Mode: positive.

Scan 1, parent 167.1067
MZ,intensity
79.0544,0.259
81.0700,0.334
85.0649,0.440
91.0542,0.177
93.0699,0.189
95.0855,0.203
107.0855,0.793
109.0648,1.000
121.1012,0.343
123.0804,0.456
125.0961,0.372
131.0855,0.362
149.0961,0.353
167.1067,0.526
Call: Ion formula C10H15O2+; adduct and structure open. Eluted at 249 s.
Peak formulas, by exact mass: 167.1067 precursor; 149.0961 C10H13O+ (H2O lost); 131.0855 C10H11+ (2 H2O lost); 125.0961 C8H13O+ (C2H2O lost); 123.0804 C8H11O+ (C2H4O lost); 121.1012 C9H13+ (CH2O2 lost); 109.0648 C7H9O+ (C3H6O lost); 107.0855 C8H11+ (C2H4O2 lost); 95.0855 C7H11+ (C3H4O2 lost); 93.0699 C7H9+ (C3H6O2 lost); 91.0542 C7H7+ (C3H8O2 lost); 85.0649 C5H9O+ (C5H6O lost); 81.0700 C6H9+ (C4H6O2 lost); 79.0544 C6H7+ (C4H8O2 lost)

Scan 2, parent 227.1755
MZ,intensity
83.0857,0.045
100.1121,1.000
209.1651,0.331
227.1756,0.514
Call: Ion formula C12H23N2O2+; adduct and structure open. Eluted at 250 s.
Peak formulas, by exact mass: 227.1756 precursor; 209.1651 C12H21N2O+ (H2O lost); 100.1121 C6H14N+ (C6H9NO2 lost); 83.0857 C6H11+ (C6H12N2O2 lost)

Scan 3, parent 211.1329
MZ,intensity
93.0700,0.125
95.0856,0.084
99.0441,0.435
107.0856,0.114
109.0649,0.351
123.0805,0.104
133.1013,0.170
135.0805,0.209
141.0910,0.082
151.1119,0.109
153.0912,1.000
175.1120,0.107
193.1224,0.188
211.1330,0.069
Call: Ion formula C12H19O3+; adduct and structure open. Eluted at 251 s.
Peak formulas, by exact mass: 211.1330 precursor; 193.1224 C12H17O2+ (H2O lost); 175.1120 C12H15O+ (2 H2O lost); 153.0912 C9H13O2+ (C3H6O lost); 151.1119 C10H15O+ (C2H4O2 lost); 141.0910 C8H13O2+ (C4H6O lost); 135.0805 C9H11O+ (C3H8O2 lost); 133.1013 C10H13+ (C2H6O3 lost); 123.0805 C8H11O+ (C4H8O2 lost); 109.0649 C7H9O+ (C5H10O2 lost); 107.0856 C8H11+ (C4H8O3 lost); 99.0441 C5H7O2+ (C7H12O lost); 95.0856 C7H11+ (C5H8O3 lost); 93.0700 C7H9+ (C5H10O3 lost)

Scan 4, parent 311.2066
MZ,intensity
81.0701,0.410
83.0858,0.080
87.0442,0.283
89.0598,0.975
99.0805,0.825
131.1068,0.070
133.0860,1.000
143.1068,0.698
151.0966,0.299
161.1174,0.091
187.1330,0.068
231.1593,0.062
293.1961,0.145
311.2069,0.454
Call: Ion C14H31O7+, likely [M+H]+ of C14H30O7; structure open. Eluted at 253 s.
Peak formulas, by exact mass: 311.2069 precursor; 293.1961 C14H29O6+ (H2O lost); 231.1593 C12H23O4+ (C2H8O3 lost); 161.1174 C8H17O3+ (C6H14O4 lost); 151.0966 C6H15O4+ (C8H16O3 lost); 143.1068 C8H15O2+ (C6H16O5 lost); 133.0860 C6H13O3+ (C8H18O4 lost); 131.1068 C7H15O2+ (C7H16O5 lost); 99.0805 C6H11O+; 89.0598 C4H9O2+; 87.0442 C4H7O2+; 83.0858 C6H11+; 81.0701 C6H9+

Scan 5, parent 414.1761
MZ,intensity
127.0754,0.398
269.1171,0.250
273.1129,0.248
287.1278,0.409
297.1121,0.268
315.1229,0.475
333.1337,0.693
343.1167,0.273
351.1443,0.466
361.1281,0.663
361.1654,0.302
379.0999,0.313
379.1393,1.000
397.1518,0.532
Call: Ion C19H28NO9+, likely [M+NH4]+ of C19H24O9; structure open. Eluted at 256 s.
Peak formulas, by exact mass: 379.1393 C19H23O8+ (H2O + NH3 lost); 361.1281 C19H21O7+ (2 H2O + NH3 lost); 351.1443 C18H23O7+ (CH5NO2 lost); 333.1337 C18H21O6+ (CH7NO3 lost); 315.1229 C18H19O5+ (CH9NO4 lost); 297.1121 C18H17O4+ (CH11NO5 lost); 287.1278 C17H19O4+ (C2H9NO5 lost); 273.1129 C16H17O4+ (C3H11NO5 lost); 269.1171 C17H17O3+ (C2H11NO6 lost); 127.0754 C7H11O2+

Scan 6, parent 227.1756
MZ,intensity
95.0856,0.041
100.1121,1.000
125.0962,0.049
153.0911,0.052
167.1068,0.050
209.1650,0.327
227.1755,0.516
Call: Ion formula C12H23N2O2+; adduct and structure open. Eluted at 256 s.
Peak formulas, by exact mass: 227.1755 precursor; 209.1650 C12H21N2O+ (H2O lost); 167.1068 C10H15O2+ (C2H8N2 lost); 153.0911 C9H13O2+ (C3H10N2 lost); 125.0962 C8H13O+ (C4H10N2O lost); 100.1121 C6H14N+ (C6H9NO2 lost); 95.0856 C7H11+ (C5H12N2O2 lost)

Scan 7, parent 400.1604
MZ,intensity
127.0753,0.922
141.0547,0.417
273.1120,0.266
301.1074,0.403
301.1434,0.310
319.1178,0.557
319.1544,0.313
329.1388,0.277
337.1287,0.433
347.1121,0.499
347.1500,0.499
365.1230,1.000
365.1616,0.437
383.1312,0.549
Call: Ion C18H26NO9+, likely [M+NH4]+ of C18H22O9; structure open. Eluted at 259 s.
Peak formulas, by exact mass: 365.1230 C18H21O8+ (H2O + NH3 lost); 347.1121 C18H19O7+ (2 H2O + NH3 lost); 337.1287 C17H21O7+ (CH5NO2 lost); 319.1178 C17H19O6+ (CH7NO3 lost); 301.1074 C17H17O5+ (CH9NO4 lost); 273.1120 C16H17O4+ (C2H9NO5 lost); 141.0547 C7H9O3+; 127.0753 C7H11O2+

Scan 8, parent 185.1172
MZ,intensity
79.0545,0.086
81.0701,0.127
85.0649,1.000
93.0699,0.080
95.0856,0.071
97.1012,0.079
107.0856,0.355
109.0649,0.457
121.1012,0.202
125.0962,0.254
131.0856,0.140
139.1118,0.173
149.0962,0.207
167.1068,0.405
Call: Ion C10H17O3+, likely [M+H]+ of C10H16O3; structure open. Eluted at 259 s.
Structure candidates for C10H16O3 [M+H]+, most likely first: 14% 3-isopropenyl-6-oxoheptanoic acid, C=C(C)C(CCC(C)=O)CC(=O)O; 86% something else
Peak formulas, by exact mass: 167.1068 C10H15O2+ (H2O lost); 149.0962 C10H13O+ (2 H2O lost); 139.1118 C9H15O+ (CH2O2 lost); 131.0856 C10H11+ (3 H2O lost); 125.0962 C8H13O+ (C2H4O2 lost); 121.1012 C9H13+ (CH2O2 + H2O lost); 109.0649 C7H9O+ (C3H8O2 lost); 107.0856 C8H11+ (C2H6O3 lost); 97.1012 C7H13+ (C3H4O3 lost); 95.0856 C7H11+ (C3H6O3 lost); 93.0699 C7H9+ (C3H8O3 lost); 85.0649 C5H9O+ (C5H8O2 lost); 81.0701 C6H9+ (C4H8O3 lost); 79.0545 C6H7+ (C4H10O3 lost)

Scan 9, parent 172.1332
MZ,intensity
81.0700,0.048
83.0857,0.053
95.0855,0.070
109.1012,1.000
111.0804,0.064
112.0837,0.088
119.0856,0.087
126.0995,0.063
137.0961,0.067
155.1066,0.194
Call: Ion formula C9H18NO2+; adduct and structure open. Eluted at 260 s.
Peak formulas, by exact mass: 155.1066 C9H15O2+ (NH3 lost); 137.0961 C9H13O+ (H2O + NH3 lost); 119.0856 C9H11+ (2 H2O + NH3 lost); 111.0804 C7H11O+ (C2H7NO lost); 109.1012 C8H13+ (CH5NO2 lost); 95.0855 C7H11+ (C2H7NO2 lost); 83.0857 C6H11+ (C3H7NO2 lost); 81.0700 C6H9+ (C3H9NO2 lost)

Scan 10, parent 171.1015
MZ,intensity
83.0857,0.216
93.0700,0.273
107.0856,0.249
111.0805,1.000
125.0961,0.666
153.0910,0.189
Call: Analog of 3-phenyllactic acid (O=C(O)C(O)Cc1ccccc1); mass difference +4.0313, +H4. (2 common, 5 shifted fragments) Ion C9H15O3+, neutral C9H14O3. Likely change: four more hydrogens. The link is tentative. Eluted at 260 s.
Peak formulas, by exact mass: 153.0910 C9H13O2+ (H2O lost); 125.0961 C8H13O+ (CH2O2 lost); 111.0805 C7H11O+ (C2H4O2 lost); 107.0856 C8H11+ (CH2O2 + H2O lost); 93.0700 C7H9+ (C2H6O3 lost); 83.0857 C6H11+ (C3H4O3 lost)

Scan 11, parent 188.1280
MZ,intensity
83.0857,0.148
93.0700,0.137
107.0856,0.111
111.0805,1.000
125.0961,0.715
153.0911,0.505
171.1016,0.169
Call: Ion formula C9H18NO3+; adduct and structure open. Class: Lactones. Eluted at 261 s.
Peak formulas, by exact mass: 171.1016 C9H15O3+ (NH3 lost); 153.0911 C9H13O2+ (H2O + NH3 lost); 125.0961 C8H13O+ (CH5NO2 lost); 111.0805 C7H11O+ (C2H7NO2 lost); 107.0856 C8H11+ (CH7NO3 lost); 93.0700 C7H9+ (C2H9NO3 lost); 83.0857 C6H11+ (C3H7NO3 lost)

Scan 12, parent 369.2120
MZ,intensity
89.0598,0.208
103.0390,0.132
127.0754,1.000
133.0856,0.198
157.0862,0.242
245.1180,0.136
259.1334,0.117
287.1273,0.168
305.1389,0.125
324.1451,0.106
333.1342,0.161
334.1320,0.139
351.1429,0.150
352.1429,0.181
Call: Ion C16H33O9+, likely [M+H]+ of C16H32O9; structure open. Eluted at 262 s.
Peak formulas, by exact mass: 157.0862 C8H13O3+; 133.0856 C6H13O3+; 127.0754 C7H11O2+; 103.0390 C4H7O3+; 89.0598 C4H9O2+

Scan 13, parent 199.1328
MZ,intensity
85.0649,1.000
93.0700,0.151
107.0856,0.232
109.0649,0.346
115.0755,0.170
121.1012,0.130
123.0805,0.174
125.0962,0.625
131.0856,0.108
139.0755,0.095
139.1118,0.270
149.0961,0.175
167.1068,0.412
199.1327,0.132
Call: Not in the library, but it fragments like Methyl jasmonate (CCC=CCC1C(=O)CCC1CC(=O)OC) offset by -26.0157 = -C2H2. 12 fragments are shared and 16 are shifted. Formula C11H18O3, [M+H]+. The scaffold is a hypothesis. Eluted at 262 s.
Peak formulas, by exact mass: 199.1327 precursor; 167.1068 C10H15O2+ (CH4O lost); 149.0961 C10H13O+ (CH6O2 lost); 139.1118 C9H15O+ (C2H4O2 lost); 139.0755 C8H11O2+ (C3H8O lost); 131.0856 C10H11+ (CH8O3 lost); 125.0962 C8H13O+ (C3H6O2 lost); 123.0805 C8H11O+ (C3H8O2 lost); 121.1012 C9H13+ (C2H6O3 lost); 109.0649 C7H9O+ (C4H10O2 lost); 107.0856 C8H11+ (C3H8O3 lost); 93.0700 C7H9+ (C4H10O3 lost); 85.0649 C5H9O+ (C6H10O2 lost)

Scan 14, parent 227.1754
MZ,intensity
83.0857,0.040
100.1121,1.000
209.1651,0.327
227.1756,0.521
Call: Ion formula C12H23N2O2+; adduct and structure open. Eluted at 262 s.
Peak formulas, by exact mass: 227.1756 precursor; 209.1651 C12H21N2O+ (H2O lost); 100.1121 C6H14N+ (C6H9NO2 lost); 83.0857 C6H11+ (C6H12N2O2 lost)

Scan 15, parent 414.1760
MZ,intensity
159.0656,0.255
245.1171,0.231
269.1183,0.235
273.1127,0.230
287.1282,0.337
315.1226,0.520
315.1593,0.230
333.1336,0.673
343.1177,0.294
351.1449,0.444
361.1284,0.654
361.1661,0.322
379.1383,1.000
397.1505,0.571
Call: Ion C19H28NO9+, likely [M+NH4]+ of C19H24O9; structure open. Eluted at 263 s.
Peak formulas, by exact mass: 397.1505 C19H25O9+ (NH3 lost); 379.1383 C19H23O8+ (H2O + NH3 lost); 361.1284 C19H21O7+ (2 H2O + NH3 lost); 351.1449 C18H23O7+ (CH5NO2 lost); 343.1177 C19H19O6+ (H9NO3 lost); 333.1336 C18H21O6+ (CH7NO3 lost); 315.1226 C18H19O5+ (CH9NO4 lost); 287.1282 C17H19O4+ (C2H9NO5 lost); 273.1127 C16H17O4+ (C3H11NO5 lost); 269.1183 C17H17O3+ (C2H11NO6 lost); 245.1171 C15H17O3+ (C4H11NO6 lost); 159.0656 C7H11O4+

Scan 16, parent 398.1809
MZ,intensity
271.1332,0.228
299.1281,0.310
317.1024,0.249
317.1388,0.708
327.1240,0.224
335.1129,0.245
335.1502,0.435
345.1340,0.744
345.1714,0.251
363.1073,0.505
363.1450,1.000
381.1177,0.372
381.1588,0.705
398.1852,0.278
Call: Ion C19H28NO8+, likely [M+NH4]+ of C19H24O8; structure open. Eluted at 264 s.
Peak formulas, by exact mass: 398.1852 precursor; 363.1450 C19H23O7+ (H2O + NH3 lost); 345.1340 C19H21O6+ (2 H2O + NH3 lost); 335.1502 C18H23O6+ (CH5NO2 lost); 335.1129 C17H19O7+ (C2H9NO lost); 327.1240 C19H19O5+ (H9NO3 lost); 317.1388 C18H21O5+ (CH7NO3 lost); 317.1024 C17H17O6+ (C2H11NO2 lost); 299.1281 C18H19O4+ (CH9NO4 lost); 271.1332 C17H19O3+ (C2H9NO5 lost)

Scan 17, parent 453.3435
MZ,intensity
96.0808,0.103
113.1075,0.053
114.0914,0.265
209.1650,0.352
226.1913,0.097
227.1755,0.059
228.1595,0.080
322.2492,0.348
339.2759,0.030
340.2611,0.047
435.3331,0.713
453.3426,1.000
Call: Ion formula C24H45N4O4+; adduct and structure open. Class: Lactams. Eluted at 267 s.
Peak formulas, by exact mass: 453.3426 precursor; 435.3331 C24H43N4O3+ (H2O lost); 339.2759 C18H35N4O2+ (C6H10O2 lost); 322.2492 C18H32N3O2+ (C6H13NO2 lost); 228.1595 C12H22NO3+; 227.1755 C12H23N2O2+; 226.1913 C12H24N3O+; 209.1650 C12H21N2O+; 114.0914 C6H12NO+; 113.1075 C6H13N2+; 96.0808 C6H10N+

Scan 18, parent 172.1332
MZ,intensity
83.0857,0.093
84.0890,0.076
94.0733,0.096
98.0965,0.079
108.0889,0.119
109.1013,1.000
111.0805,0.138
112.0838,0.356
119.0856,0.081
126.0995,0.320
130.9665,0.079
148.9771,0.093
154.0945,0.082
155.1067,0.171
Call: Ion C9H18NO2+, likely [M+NH4]+ of C9H14O2; structure open. Eluted at 267 s.
Peak formulas, by exact mass: 155.1067 C9H15O2+ (NH3 lost); 119.0856 C9H11+ (2 H2O + NH3 lost); 111.0805 C7H11O+ (C2H7NO lost); 109.1013 C8H13+ (CH5NO2 lost); 83.0857 C6H11+ (C3H7NO2 lost)

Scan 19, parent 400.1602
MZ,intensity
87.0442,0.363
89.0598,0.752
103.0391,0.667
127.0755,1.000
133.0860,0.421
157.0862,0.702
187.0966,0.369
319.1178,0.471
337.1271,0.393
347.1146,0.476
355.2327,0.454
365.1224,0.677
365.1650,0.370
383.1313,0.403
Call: Ion C18H26NO9+, likely [M+NH4]+ of C18H22O9; structure open. Eluted at 268 s.
Peak formulas, by exact mass: 365.1224 C18H21O8+ (H2O + NH3 lost); 319.1178 C17H19O6+ (CH7NO3 lost); 187.0966 C9H15O4+; 157.0862 C8H13O3+; 133.0860 C6H13O3+; 127.0755 C7H11O2+; 103.0391 C4H7O3+; 89.0598 C4H9O2+; 87.0442 C4H7O2+

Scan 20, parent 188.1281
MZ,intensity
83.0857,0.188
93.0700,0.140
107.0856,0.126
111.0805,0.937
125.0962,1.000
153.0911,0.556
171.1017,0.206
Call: Ion formula C9H18NO3+; adduct and structure open. Class: Lactones. Eluted at 268 s.
Peak formulas, by exact mass: 171.1017 C9H15O3+ (NH3 lost); 153.0911 C9H13O2+ (H2O + NH3 lost); 125.0962 C8H13O+ (CH5NO2 lost); 111.0805 C7H11O+ (C2H7NO2 lost); 107.0856 C8H11+ (CH7NO3 lost); 93.0700 C7H9+ (C2H9NO3 lost); 83.0857 C6H11+ (C3H7NO3 lost)

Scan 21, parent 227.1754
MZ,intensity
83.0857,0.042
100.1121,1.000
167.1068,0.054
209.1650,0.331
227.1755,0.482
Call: Ion formula C12H23N2O2+; adduct and structure open. Eluted at 269 s.
Peak formulas, by exact mass: 227.1755 precursor; 209.1650 C12H21N2O+ (H2O lost); 167.1068 C10H15O2+ (C2H8N2 lost); 100.1121 C6H14N+ (C6H9NO2 lost); 83.0857 C6H11+ (C6H12N2O2 lost)

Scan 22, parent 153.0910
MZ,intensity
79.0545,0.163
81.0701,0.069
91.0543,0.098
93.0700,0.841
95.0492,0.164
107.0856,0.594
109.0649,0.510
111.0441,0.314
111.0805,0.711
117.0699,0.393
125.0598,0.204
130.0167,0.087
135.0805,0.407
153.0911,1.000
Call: Ion formula C9H13O2+; adduct and structure open. Eluted at 269 s.
Peak formulas, by exact mass: 153.0911 precursor; 135.0805 C9H11O+ (H2O lost); 125.0598 C7H9O2+ (C2H4 lost); 117.0699 C9H9+ (2 H2O lost); 111.0805 C7H11O+ (C2H2O lost); 111.0441 C6H7O2+ (C3H6 lost); 109.0649 C7H9O+ (C2H4O lost); 107.0856 C8H11+ (CH2O2 lost); 95.0492 C6H7O+ (C3H6O lost); 93.0700 C7H9+ (C2H4O2 lost); 91.0543 C7H7+ (C2H6O2 lost); 81.0701 C6H9+ (C3H4O2 lost); 79.0545 C6H7+ (C3H6O2 lost)

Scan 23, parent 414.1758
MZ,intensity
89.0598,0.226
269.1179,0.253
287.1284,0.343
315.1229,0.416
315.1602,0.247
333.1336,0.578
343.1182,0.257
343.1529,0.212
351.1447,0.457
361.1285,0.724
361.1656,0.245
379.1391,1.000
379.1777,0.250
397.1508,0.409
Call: Ion formula C19H28NO9+; adduct and structure open. Eluted at 273 s.
Peak formulas, by exact mass: 397.1508 C19H25O9+ (NH3 lost); 379.1391 C19H23O8+ (H2O + NH3 lost); 361.1285 C19H21O7+ (2 H2O + NH3 lost); 351.1447 C18H23O7+ (CH5NO2 lost); 343.1182 C19H19O6+ (H9NO3 lost); 333.1336 C18H21O6+ (CH7NO3 lost); 315.1229 C18H19O5+ (CH9NO4 lost); 287.1284 C17H19O4+ (C2H9NO5 lost); 269.1179 C17H17O3+ (C2H11NO6 lost); 89.0598 C4H9O2+

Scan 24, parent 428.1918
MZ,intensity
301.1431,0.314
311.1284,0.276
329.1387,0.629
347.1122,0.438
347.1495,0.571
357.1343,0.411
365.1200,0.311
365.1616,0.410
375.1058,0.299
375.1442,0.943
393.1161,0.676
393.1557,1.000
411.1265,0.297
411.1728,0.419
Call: Ion C20H30NO9+, likely [M+NH4]+ of C20H26O9; structure open. Eluted at 273 s.
Peak formulas, by exact mass: 393.1557 C20H25O8+ (H2O + NH3 lost); 375.1442 C20H23O7+ (2 H2O + NH3 lost); 357.1343 C20H21O6+ (H9NO3 lost); 347.1495 C19H23O6+ (CH7NO3 lost); 347.1122 C18H19O7+ (C2H11NO2 lost); 329.1387 C19H21O5+ (CH9NO4 lost); 311.1284 C19H19O4+ (CH11NO5 lost); 301.1431 C18H21O4+ (C2H9NO5 lost)

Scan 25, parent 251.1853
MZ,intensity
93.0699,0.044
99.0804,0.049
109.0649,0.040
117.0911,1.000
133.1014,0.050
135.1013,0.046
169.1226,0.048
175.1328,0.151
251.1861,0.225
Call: Ion C12H27O5+, likely [M+H]+ of C12H26O5; structure open. Eluted at 274 s.
Peak formulas, by exact mass: 251.1861 precursor; 175.1328 C9H19O3+ (C3H8O2 lost); 169.1226 C10H17O2+ (C2H10O3 lost); 135.1013 C6H15O3+ (C6H12O2 lost); 133.1014 C10H13+ (C2H14O5 lost); 117.0911 C6H13O2+ (C6H14O3 lost); 109.0649 C7H9O+ (C5H18O4 lost); 99.0804 C6H11O+ (C6H16O4 lost); 93.0699 C7H9+ (C5H18O5 lost)

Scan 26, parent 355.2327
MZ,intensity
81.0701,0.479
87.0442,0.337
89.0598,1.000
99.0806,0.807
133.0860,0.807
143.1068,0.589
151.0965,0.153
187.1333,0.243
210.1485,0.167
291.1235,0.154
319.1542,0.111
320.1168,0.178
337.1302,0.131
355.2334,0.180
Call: Ion C16H35O8+, likely [M+H]+ of C16H34O8; structure open. Eluted at 275 s.
Peak formulas, by exact mass: 355.2334 precursor; 187.1333 C10H19O3+ (C6H16O5 lost); 151.0965 C6H15O4+; 143.1068 C8H15O2+; 133.0860 C6H13O3+; 99.0806 C6H11O+; 89.0598 C4H9O2+; 87.0442 C4H7O2+; 81.0701 C6H9+

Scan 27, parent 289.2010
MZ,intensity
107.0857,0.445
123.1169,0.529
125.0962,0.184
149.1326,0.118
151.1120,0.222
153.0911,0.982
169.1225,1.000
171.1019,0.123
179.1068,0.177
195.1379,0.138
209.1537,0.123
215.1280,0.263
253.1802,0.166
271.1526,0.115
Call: Ion C15H29O5+, likely [M+H]+ of C15H28O5; structure open. Eluted at 275 s.
Peak formulas, by exact mass: 253.1802 C15H25O3+ (2 H2O lost); 215.1280 C11H19O4+ (C4H10O lost); 209.1537 C13H21O2+ (C2H8O3 lost); 195.1379 C12H19O2+ (C3H10O3 lost); 171.1019 C9H15O3+ (C6H14O2 lost); 169.1225 C10H17O2+ (C5H12O3 lost); 153.0911 C9H13O2+ (C6H16O3 lost); 151.1120 C10H15O+ (C5H14O4 lost); 149.1326 C11H17+ (C4H12O5 lost); 125.0962 C8H13O+ (C7H16O4 lost); 123.1169 C9H15+ (C6H14O5 lost); 107.0857 C8H11+ (C7H18O5 lost)

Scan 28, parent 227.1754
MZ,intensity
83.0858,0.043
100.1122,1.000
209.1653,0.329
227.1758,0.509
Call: Ion formula C12H23N2O2+; adduct and structure open. Eluted at 275 s.
Peak formulas, by exact mass: 227.1758 precursor; 209.1653 C12H21N2O+ (H2O lost); 100.1122 C6H14N+ (C6H9NO2 lost); 83.0858 C6H11+ (C6H12N2O2 lost)

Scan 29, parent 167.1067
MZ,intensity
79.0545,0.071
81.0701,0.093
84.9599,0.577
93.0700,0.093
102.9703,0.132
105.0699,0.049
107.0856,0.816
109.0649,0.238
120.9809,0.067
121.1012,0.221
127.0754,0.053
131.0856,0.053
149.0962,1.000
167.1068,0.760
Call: Ion formula C10H15O2+; adduct and structure open. Eluted at 277 s.
Peak formulas, by exact mass: 167.1068 precursor; 149.0962 C10H13O+ (H2O lost); 131.0856 C10H11+ (2 H2O lost); 127.0754 C7H11O2+ (C3H4 lost); 121.1012 C9H13+ (CH2O2 lost); 109.0649 C7H9O+ (C3H6O lost); 107.0856 C8H11+ (C2H4O2 lost); 105.0699 C8H9+ (C2H6O2 lost); 93.0700 C7H9+ (C3H6O2 lost); 81.0701 C6H9+ (C4H6O2 lost); 79.0545 C6H7+ (C4H8O2 lost)

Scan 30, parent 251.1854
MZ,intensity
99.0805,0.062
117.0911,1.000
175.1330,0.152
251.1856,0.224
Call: Ion formula C12H27O5+; adduct and structure open. Eluted at 279 s.
Peak formulas, by exact mass: 251.1856 precursor; 175.1330 C9H19O3+ (C3H8O2 lost); 117.0911 C6H13O2+ (C6H14O3 lost); 99.0805 C6H11O+ (C6H16O4 lost)

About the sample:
Source given for the study: environmental samples
Acquired on: Q Exactive
This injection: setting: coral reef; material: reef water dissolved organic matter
Study: Moorea2021 Diel PearlJam Recharge
Keywords: Coral reefs, DOM
